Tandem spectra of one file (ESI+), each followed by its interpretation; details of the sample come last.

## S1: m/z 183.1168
Top (above 50% of base peak)	183.1166 [C14H15+ (precursor)]
High (15-50%)	168.0932 [C13H12+•]
Mid (4-15%)	141.0695 [C11H9+ loss of C3H6], 153.0697 [C12H9+ loss of C2H6], 155.0853 [C12H11+ loss of C2H4], 181.1008
Low (below 4%)	55.0543, 91.0539, 113.9635, 118.9675, 128.0619, 129.0694, 131.9739, 139.8421, 142.0774 [C11H10+•], 143.0849 [C11H11+ loss of C3H4], 152.0618, 154.0781, 165.0700, 166.0773, 167.0860 [C13H11+ loss of CH4], 167.8607
ID: Ion formula C14H15+; adduct and structure open. Confidence 1.00. Retention 369 s.

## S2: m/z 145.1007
Top (above 50% of base peak)	145.1010 [C11H13+ (precursor)]
High (15-50%)	105.0697 [C8H9+ loss of C3H4]
Mid (4-15%)	117.0698 [C9H9+ loss of C2H4], 130.0777 [C10H10+•]
Low (below 4%)	67.0543 [C5H7+ loss of C6H6], 75.0552, 91.0634, 91.0687, 100.1123, 115.0536 [C9H7+ loss of C2H6], 116.0619, 121.9659, 128.0617, 129.0698 [C10H9+ loss of CH4], 143.0855
ID: Ion formula C11H13+; adduct and structure open. Confidence 1.00. Retention 367 s.

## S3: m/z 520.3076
Top (above 50% of base peak)	126.0218 [C2H8NO3S+], 502.2970 [C29H44NO4S+ loss of H2O]
High (15-50%)	79.0542 [C6H7+], 81.0698 [C6H9+], 91.0541 [C7H7+], 93.0699 [C7H9+], 95.0853 [C7H11+], 105.0697 [C8H9+], 107.0853 [C8H11+], 119.0852 [C9H11+], 133.1011 [C10H13+], 145.1009 [C11H13+], 147.1167 [C11H15+], 159.1168 [C12H15+], 161.1324 [C12H17+], 187.1484 [C14H19+], 201.1633 [C15H21+], 236.0586 [C8H14NO5S+], 321.2586 [C24H33+], 377.2830 [C27H37O+], 520.3074 [C29H46NO5S+ (precursor)]
Mid (4-15%)	55.0544 [C4H7+], 109.1008 [C8H13+], 135.1165 [C10H15+], 171.1169 [C13H15+], 185.1321 [C14H17+], 199.1476 [C15H19+], 211.1479 [C16H19+]
ID: Tentative composition C29H46NO5S+. Confidence 0.69. Retention 408 s.

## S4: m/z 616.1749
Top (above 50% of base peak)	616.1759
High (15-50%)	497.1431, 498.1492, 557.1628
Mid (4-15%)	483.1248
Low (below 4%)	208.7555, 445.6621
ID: Not annotated. Retention 375 s.

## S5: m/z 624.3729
Top (above 50% of base peak)	431.3147 [C27H43O4+]
High (15-50%)	97.0647 [C6H9O+], 395.2937 [C27H39O2+]
Mid (4-15%)	55.0546 [C4H7+], 69.0700 [C5H9+], 81.0700 [C6H9+], 93.0702 [C7H9+], 95.0856 [C7H11+], 97.1013 [C7H13+], 105.0699 [C8H9+], 107.0858 [C8H11+], 109.1015 [C8H13+], 119.0857 [C9H11+], 121.0647 [C8H9O+], 121.1014 [C9H13+], 123.0806 [C8H11O+], 133.1017 [C10H13+], 147.1174 [C11H15+], 149.0965 [C10H13O+], 157.1010 [C12H13+], 159.1180, 173.1319 [C13H17+], 177.1277 [C12H17O+], 269.1891 [C19H25O+], 413.3039 [C27H41O3+]
Low (below 4%)	109.0648, 131.0856, 143.0855
ID: Likely formula C33H50O10 ([M+NH4]+, ion C33H54NO10+). Likely class: Steroids and steroid derivatives. Confidence 0.97. Retention 387 s.

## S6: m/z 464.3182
Top (above 50% of base peak)	108.0476 [C3H10NOS+], 382.3087 [C26H40NO+ loss of CH6O2S], 400.3196 [C26H42NO2+ loss of CH4OS], 446.3074 [C27H44NO2S+ loss of H2O]
High (15-50%)	98.0599 [C5H8NO+], 339.2673 [C24H35O+]
Mid (4-15%)	81.0697 [C6H9+], 85.0646 [C5H9O+], 90.0370 [C3H8NS+], 91.0541 [C7H7+], 93.0697 [C7H9+], 95.0852 [C7H11+], 105.0695 [C8H9+], 107.0853 [C8H11+], 119.0853 [C9H11+], 121.1009 [C9H13+], 126.0217 [C2H8NO3S+], 133.1009 [C10H13+], 135.1167 [C10H15+], 145.1007 [C11H13+], 147.1166 [C11H15+], 149.1326 [C11H17+], 159.1160 [C12H15+], 161.1323 [C12H17+], 175.1479 [C13H19+], 177.1269 [C12H17O+], 201.1637 [C15H21+], 321.2562 [C24H33+]
ID: Tentative composition C27H46NO3S+. Confidence 0.80. Retention 363 s.

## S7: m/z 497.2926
Top (above 50% of base peak)	381.3131, 399.3248 [C27H43O2+ loss of H2O4S]
High (15-50%)	81.0700 [C6H9+], 93.0696 [C7H9+], 95.0854 [C7H11+], 105.0693 [C8H9+], 107.0854 [C8H11+], 109.1011 [C8H13+], 119.0853 [C9H11+], 121.1011 [C9H13+], 133.1013 [C10H13+], 145.1014 [C11H13+], 147.1163 [C11H15+], 159.1173 [C12H15+], 199.1472 [C15H19+], 417.3343 [C27H45O3+ loss of SO3]
Mid (4-15%)	67.0541 [C5H7+], 69.0699 [C5H9+], 79.0539 [C6H7+], 131.0851 [C10H11+], 157.1009 [C12H13+], 161.1319 [C12H17+], 171.1172 [C13H15+], 173.1324 [C13H17+], 187.1483 [C14H19+], 213.1636 [C16H21+], 253.1949 [C19H25+], 363.3040
ID: Ion formula C27H45O6S+; adduct and structure open. Likely class: Steroids and steroid derivatives. Confidence 1.00. Retention 389 s.

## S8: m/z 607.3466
Top (above 50% of base peak)	431.3144 [C27H43O4+]
High (15-50%)	97.0648 [C6H9O+], 395.2938 [C27H39O2+], 413.3039 [C27H41O3+]
Mid (4-15%)	67.0541 [C5H7+], 69.0698 [C5H9+], 81.0697 [C6H9+], 91.0539 [C7H7+], 93.0697 [C7H9+], 95.0852 [C7H11+], 107.0853 [C8H11+], 109.1012 [C8H13+], 121.0648 [C8H9O+], 121.1012 [C9H13+], 123.1169 [C9H15+], 125.0593 [C7H9O2+], 131.0854 [C10H11+], 133.1014 [C10H13+], 135.1164 [C10H15+], 149.1335, 157.1005 [C12H13+], 159.1163 [C12H15+], 163.1123 [C11H15O+], 175.1127, 177.1266 [C12H17O+], 286.9871, 553.3129 [C33H45O7+ loss of 3 H2O], 571.3242 [C33H47O8+ loss of 2 H2O]
ID: Likely formula C33H50O10 ([M+H]+, ion C33H51O10+). Likely class: Steroids and steroid derivatives. Confidence 0.94. Retention 389 s.

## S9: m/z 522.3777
Top (above 50% of base peak)	86.0963 [C5H12N+], 132.1018 [C6H14NO2+], 468.3465 [C30H46NO3+ loss of 3 H2O]
High (15-50%)	81.0697 [C6H9+], 95.0854 [C7H11+], 107.0856 [C8H11+], 148.0036, 159.1167 [C12H15+], 209.1321 [C16H17+], 319.2406, 337.2516, 486.3561 [C30H48NO4+ loss of 2 H2O]
Mid (4-15%)	93.0696 [C7H9+], 105.0698 [C8H9+], 119.0853 [C9H11+], 121.1010 [C9H13+], 126.0219, 133.1012 [C10H13+], 143.0853 [C11H11+], 145.1012 [C11H13+], 147.1169 [C11H15+], 157.1010 [C12H13+], 161.1324 [C12H17+], 171.1165 [C13H15+], 199.1477 [C15H19+], 213.1629 [C16H21+], 214.1437 [C11H20NO3+], 227.1429 [C16H19O+]
ID: [M+H]+ of C30H51NO6: Leucocholic acid, CC(C)CC(NC(=O)CCC(C)C1CCC2C3C(O)CC4CC(O)CCC4(C)C3CC(O)C12C)C(=O)O, or an isomer much like it. Likely class: Steroids and steroid derivatives. Confidence 0.91. Retention 383 s.

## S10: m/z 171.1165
Top (above 50% of base peak)	171.1166 [C13H15+ (precursor)]
High (15-50%)	143.0853 [C11H11+ loss of C2H4], 156.0932 [C12H12+•]
Mid (4-15%)	128.0620 [C10H8+•], 129.0697 [C10H9+ loss of C3H6], 141.0697 [C11H9+ loss of C2H6], 142.0775 [C11H10+•], 155.0853 [C12H11+ loss of CH4]
Low (below 4%)	55.0543, 72.0443, 83.0852, 89.0707, 91.0659, 99.9380, 105.0696 [C8H9+ loss of C5H6], 115.0542 [C9H7+ loss of C4H8], 119.0587, 124.1572, 130.0778, 131.0856, 155.0594
ID: Ion formula C13H15+; adduct and structure open. Confidence 0.98. Retention 368 s.

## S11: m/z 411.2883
Top (above 50% of base peak)	367.2986 [C26H39O+ loss of CO2], 411.2870 [C27H39O3+ (precursor)]
High (15-50%)	55.0544 [C4H7+], 79.0540 [C6H7+], 81.0697 [C6H9+], 93.0697 [C7H9+], 95.0853 [C7H11+], 105.0695 [C8H9+], 107.0855 [C8H11+], 109.1010 [C8H13+], 113.0959 [C7H13O+], 119.0851 [C9H11+], 121.1009 [C9H13+], 131.0855 [C10H11+], 133.1011 [C10H13+], 145.1006 [C11H13+], 147.1166 [C11H15+], 157.0857 [C8H13O3+], 157.1009 [C12H13+], 159.1167 [C12H15+], 161.1319 [C12H17+], 171.1163 [C13H15+], 173.1322 [C13H17+], 185.1322 [C14H17+], 199.1482 [C15H19+], 213.1629 [C16H21+], 295.2420 [C22H31+], 349.2884 [C26H37+ loss of CH2O3]
ID: Ion formula C27H39O3+; adduct and structure open. Confidence 1.00. Retention 385 s.

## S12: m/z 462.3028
Top (above 50% of base peak)	124.0426 [C3H10NO2S+]
High (15-50%)	81.0698 [C6H9+], 93.0698 [C7H9+], 95.0852 [C7H11+], 105.0697 [C8H9+], 107.0853 [C8H11+], 119.0855 [C9H11+], 126.0217 [C2H8NO3S+], 133.1009 [C10H13+], 145.1011 [C11H13+], 147.1169 [C11H15+], 159.1167 [C12H15+], 201.1631 [C15H21+], 321.2563 [C24H33+], 337.2525, 339.2665 [C24H35O+]
Mid (4-15%)	67.0542 [C5H7+], 91.0542 [C7H7+], 109.1012 [C8H13+], 121.1007 [C9H13+], 135.1166 [C10H15+], 157.1012 [C12H13+], 161.1324 [C12H17+], 171.1171 [C13H15+], 173.1326 [C13H17+], 177.1274 [C12H17O+], 206.0840 [C8H16NO3S+], 215.1791 [C16H23+]
ID: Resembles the [M+H-2H2O]+ spectrum of (((7a,12b)-7,12-dihydroxy-24-oxocholan-24-yl)amino)ethanesulfonic acid (CC(CCC(=O)NCCS(=O)(=O)O)C1CCC2C3C(O)CC4CCCCC4(C)C3CC(O)C12C, m/z 464.2829); the precursor differs by +CH2 -O. 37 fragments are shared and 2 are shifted. That gives C27H44NO3S+. The formula is firmer than the structure. Retention 380 s.

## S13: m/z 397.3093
Top (above 50% of base peak)	397.3090 [C27H41O2+ (precursor)]
High (15-50%)	55.0544 [C4H7+], 81.0698 [C6H9+], 93.0698 [C7H9+], 95.0854 [C7H11+], 97.1012 [C7H13+], 105.0697 [C8H9+], 107.0855 [C8H11+], 119.0853 [C9H11+], 131.0853 [C10H11+], 145.1011 [C11H13+], 147.1166 [C11H15+], 159.1164 [C12H15+], 254.2028 [C19H26+•], 255.2101 [C19H27+]
Mid (4-15%)	67.0543 [C5H7+], 69.0698 [C5H9+], 83.0854 [C6H11+], 109.1011 [C8H13+], 121.1007 [C9H13+], 133.1010 [C10H13+], 135.1167 [C10H15+], 161.1322 [C12H17+], 173.1321 [C13H17+], 187.1476 [C14H19+], 213.1641 [C16H21+], 239.1793 [C18H23+], 241.1947 [C18H25+]
ID: Ion formula C27H41O2+; adduct and structure open. Confidence 1.00. Retention 377 s.

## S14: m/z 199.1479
Top (above 50% of base peak)	199.1478 [C15H19+ (precursor)]
High (15-50%)	157.1010 [C12H13+ loss of C3H6]
Mid (4-15%)	105.0697 [C8H9+ loss of C7H10], 129.0697 [C10H9+ loss of C5H10], 142.0777 [C11H10+•], 143.0853 [C11H11+ loss of C4H8], 171.1166 [C13H15+ loss of C2H4], 184.1244 [C14H16+•]
Low (below 4%)	55.0544 [C4H7+], 69.0697 [C5H9+], 74.0963, 79.0539 [C6H7+], 81.0696 [C6H9+], 91.0651, 93.0696 [C7H9+], 107.0852 [C8H11+ loss of C7H8], 115.0541, 117.0696 [C9H9+ loss of C6H10], 119.0854 [C9H11+ loss of C6H8], 128.0617, 131.0855 [C10H11+ loss of C5H8], 141.0696 [C11H9+ loss of C4H10], 145.1010 [C11H13+ loss of C4H6], 155.0856 [C12H11+ loss of C3H8], 156.0934 [C12H12+•], 158.1089, 169.1012 [C13H13+ loss of C2H6], 170.1088 [C13H14+•]
ID: Ion formula C15H19+; adduct and structure open. Confidence 1.00. Retention 369 s.

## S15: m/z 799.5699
Top (above 50% of base peak)	355.2621 [C24H35O2+], 373.2726 [C24H37O3+]
Mid (4-15%)	81.0697 [C6H9+], 93.0697 [C7H9+], 95.0853 [C7H11+], 105.0697 [C8H9+], 107.0853 [C8H11+], 119.0853 [C9H11+], 121.1010 [C9H13+], 131.0853 [C10H11+], 133.1010 [C10H13+], 145.1009 [C11H13+], 147.1165 [C11H15+], 157.1009 [C12H13+], 159.1165 [C12H15+], 161.1321 [C12H17+], 171.1164 [C13H15+], 185.1322 [C14H17+], 199.1478 [C15H19+], 213.1634 [C16H21+], 227.1786 [C17H23+], 245.1531 [C16H21O2+], 337.2514 [C24H33O+]
Low (below 4%)	55.0544, 109.1011, 209.1322, 239.1788, 319.2411
ID: Ion formula C48H79O9+; adduct and structure open. Another ion of the same compound would help confirm this. Confidence 0.93. Retention 368 s.

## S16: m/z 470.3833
Top (above 50% of base peak)	381.3145, 399.3250 [C27H43O2+ loss of H9NO3], 417.3358 [C27H45O3+ loss of 2 H2O + NH3]
High (15-50%)	81.0698 [C6H9+], 95.0854 [C7H11+], 107.0854 [C8H11+], 109.1010 [C8H13+], 119.0853 [C9H11+], 133.1010 [C10H13+], 145.1008 [C11H13+], 147.1163 [C11H15+], 159.1164 [C12H15+]
Mid (4-15%)	67.0542 [C5H7+], 69.0699 [C5H9+], 93.0698 [C7H9+], 105.0698 [C8H9+], 131.0856 [C10H11+], 135.1166 [C10H15+], 157.1010 [C12H13+], 161.1325 [C12H17+], 171.1167 [C13H15+], 173.1324 [C13H17+], 199.1478 [C15H19+], 213.1636 [C16H21+], 227.1799 [C17H23+], 253.1948 [C19H25+], 255.2101 [C19H27+], 363.3041
ID: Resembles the [M+NH4]+ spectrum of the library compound (CCC1C(O)C2C(CC(O)C3(C)C(C(C)CC(C)C(=O)O)CCC23)C2(C)CCC(O)CC12, m/z 468.3684); the precursor differs by +H2. 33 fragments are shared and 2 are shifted. So [M+NH4]+ of C27H48O5. Treat the relationship as a lead only. Retention 389 s.

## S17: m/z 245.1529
Top (above 50% of base peak)	145.1010 [C11H13+], 157.1010 [C12H13+ loss of C4H8O2], 185.1322 [C14H17+ loss of C2H4O2], 245.1532 [C16H21O2+ (precursor)]
High (15-50%)	55.0544 [C4H7+], 101.0595 [C5H9O2+], 119.0854 [C9H11+], 129.0695 [C10H9+], 143.0855 [C11H11+], 170.1085 [C13H14+•], 171.1162 [C13H15+ loss of C3H6O2], 183.1168 [C14H15+ loss of C2H6O2], 199.1479 [C15H19+ loss of CH2O2], 209.1320 [C16H17+ loss of 2 H2O], 227.1427 [C16H19O+ loss of H2O]
Mid (4-15%)	59.0492 [C3H7O+], 83.0491 [C5H7O+], 91.0540 [C7H7+], 105.0698 [C8H9+], 117.0697 [C9H9+], 130.0775, 131.0854 [C10H11+], 142.0777 [C11H10+•], 144.0929 [C11H12+•], 156.0932, 159.1165 [C12H15+ loss of C4H6O2], 169.1008 [C13H13+ loss of C3H8O2], 185.0961 [C13H13O+ loss of C3H8O]
ID: Ion formula C16H21O2+; adduct and structure open. Confidence 0.99. Retention 370 s.

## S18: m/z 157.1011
Top (above 50% of base peak)	142.0776 [C11H10+•], 157.1010 [C12H13+ (precursor)]
High (15-50%)	129.0696 [C10H9+ loss of C2H4]
Mid (4-15%)	141.0696 [C11H9+ loss of CH4]
Low (below 4%)	115.0542 [C9H7+ loss of C3H6], 128.0620
ID: Ion formula C12H13+; adduct and structure open. Confidence 1.00. Retention 368 s.

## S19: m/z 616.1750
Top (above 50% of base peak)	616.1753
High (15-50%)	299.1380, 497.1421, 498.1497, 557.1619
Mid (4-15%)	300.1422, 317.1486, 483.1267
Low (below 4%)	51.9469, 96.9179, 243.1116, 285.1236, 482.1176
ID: Unknown. Retention 371 s.

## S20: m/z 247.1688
Top (above 50% of base peak)	247.1688 [C16H23O2+ (precursor)]
High (15-50%)	55.0544 [C4H7+], 105.0698 [C8H9+], 119.0853 [C9H11+], 131.0853 [C10H11+], 133.1010 [C10H13+], 145.1014 [C11H13+], 187.1479 [C14H19+ loss of C2H4O2], 211.1480 [C16H19+ loss of 2 H2O]
Mid (4-15%)	79.0540 [C6H7+], 81.0697 [C6H9+], 83.0490 [C5H7O+], 85.0644 [C5H9O+], 91.0540 [C7H7+], 93.0697 [C7H9+], 95.0854 [C7H11+], 101.0597 [C5H9O2+], 107.0854 [C8H11+], 121.1008 [C9H13+], 147.1165 [C11H15+], 159.1172 [C12H15+ loss of C4H8O2], 169.1010 [C13H13+ loss of C3H10O2], 185.0992, 185.1324 [C14H17+ loss of C2H6O2], 187.1120 [C13H15O+ loss of C3H8O], 229.1584 [C16H21O+ loss of H2O]
Low (below 4%)	117.0698 [C9H9+], 143.0858 [C11H11+]
ID: Ion formula C16H23O2+; adduct and structure open. Confidence 1.00. Retention 371 s.

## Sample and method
Organism: Mus musculus
Mass spectrometer: Q Exactive
Extract: 70% methanol
Material: gallbladder
Dataset: BAAT knockout mouse metabolome
